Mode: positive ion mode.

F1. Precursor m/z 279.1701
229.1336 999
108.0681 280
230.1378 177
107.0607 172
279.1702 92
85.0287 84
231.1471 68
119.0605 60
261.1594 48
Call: Composition C15H23N2O3+; not identified further. Estimated probability 0.99. RT 122 s.
Fragment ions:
85.0287 C4H5O2+
107.0607 C6H7N2+
119.0605 C7H7N2+
229.1336 C14H17N2O+
231.1471 C14H19N2O+
261.1594 C15H21N2O2+
279.1702 precursor

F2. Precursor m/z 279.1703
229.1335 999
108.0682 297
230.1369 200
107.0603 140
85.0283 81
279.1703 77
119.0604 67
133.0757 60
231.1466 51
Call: Composition C15H23N2O3+; not identified further. Estimated probability 0.99. RT 124 s.
Fragment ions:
85.0283 C4H5O2+
107.0603 C6H7N2+
119.0604 C7H7N2+
229.1335 C14H17N2O+
279.1703 precursor

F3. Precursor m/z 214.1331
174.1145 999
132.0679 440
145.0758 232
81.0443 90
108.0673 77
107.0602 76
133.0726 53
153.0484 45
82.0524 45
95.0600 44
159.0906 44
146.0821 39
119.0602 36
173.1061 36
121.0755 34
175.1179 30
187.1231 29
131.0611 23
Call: Likely formula C13H15N3 ([M+H]+, ion C13H16N3+). Estimated probability 0.93. RT 279 s.
Fragment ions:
81.0443 C4H5N2+
95.0600 C5H7N2+
107.0602 C6H7N2+

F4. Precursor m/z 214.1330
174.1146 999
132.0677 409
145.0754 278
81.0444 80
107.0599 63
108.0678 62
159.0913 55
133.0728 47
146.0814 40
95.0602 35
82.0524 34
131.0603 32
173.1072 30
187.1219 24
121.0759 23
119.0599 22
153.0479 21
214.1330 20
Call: Likely formula C13H15N3 ([M+H]+, ion C13H16N3+). Estimated probability 0.93. RT 280 s.
Fragment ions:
81.0444 C4H5N2+
107.0599 C6H7N2+
214.1330 precursor

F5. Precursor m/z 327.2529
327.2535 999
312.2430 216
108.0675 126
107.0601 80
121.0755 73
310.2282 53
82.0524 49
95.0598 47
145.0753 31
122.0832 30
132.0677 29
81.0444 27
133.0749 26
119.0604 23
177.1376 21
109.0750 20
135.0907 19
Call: Formula C20H30N4 ([M+H]+), rings plus double bonds: 8. No structure assigned. RT 330 s.
Fragment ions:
81.0444 C4H5N2+
95.0598 C5H7N2+
107.0601 C6H7N2+
109.0750 C6H9N2+
119.0604 C7H7N2+
177.1376 C11H17N2+
310.2282 C20H28N3+
327.2535 precursor

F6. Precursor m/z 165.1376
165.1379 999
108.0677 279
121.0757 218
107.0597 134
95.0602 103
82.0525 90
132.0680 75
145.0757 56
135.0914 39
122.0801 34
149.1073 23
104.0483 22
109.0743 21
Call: Likely formula C10H16N2 ([M+H]+, ion C10H17N2+). Estimated probability 0.97. RT 334 s.
Fragment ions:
95.0602 C5H7N2+
107.0597 C6H7N2+
149.1073 C9H13N2+
165.1379 precursor

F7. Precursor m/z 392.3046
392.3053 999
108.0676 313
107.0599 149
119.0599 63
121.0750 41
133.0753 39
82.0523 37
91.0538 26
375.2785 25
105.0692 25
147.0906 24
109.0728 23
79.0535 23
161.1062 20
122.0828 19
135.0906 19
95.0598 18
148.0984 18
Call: Level 4: C26H38N3+. RT 337 s.
Fragment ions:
79.0535 C6H7+
91.0538 C7H7+
95.0598 C5H7N2+
105.0692 C8H9+
107.0599 C6H7N2+
119.0599 C7H7N2+
375.2785 C26H35N2+
392.3053 precursor

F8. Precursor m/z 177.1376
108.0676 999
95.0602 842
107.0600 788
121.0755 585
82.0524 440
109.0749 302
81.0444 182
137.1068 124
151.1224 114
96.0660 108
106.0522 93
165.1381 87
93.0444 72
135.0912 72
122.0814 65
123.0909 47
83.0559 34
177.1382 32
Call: Composition C11H17N2+; not identified further. Estimated probability 0.99. RT 357 s.
Fragment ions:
81.0444 C4H5N2+
93.0444 C5H5N2+
95.0602 C5H7N2+
107.0600 C6H7N2+
109.0749 C6H9N2+
123.0909 C7H11N2+
137.1068 C8H13N2+
151.1224 C9H15N2+
177.1382 precursor

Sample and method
Organism: Spongionella (sponge)
Run details: extract: dichloromethane-methanol (1:1); setting: Solomon Islands; method: C18 reversed phase, positive ESI, Bruker ImpactII Qq-TOF; material: frozen sponge tissue
Title: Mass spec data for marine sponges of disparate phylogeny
Tags: Marine sponge, Natural products
Repository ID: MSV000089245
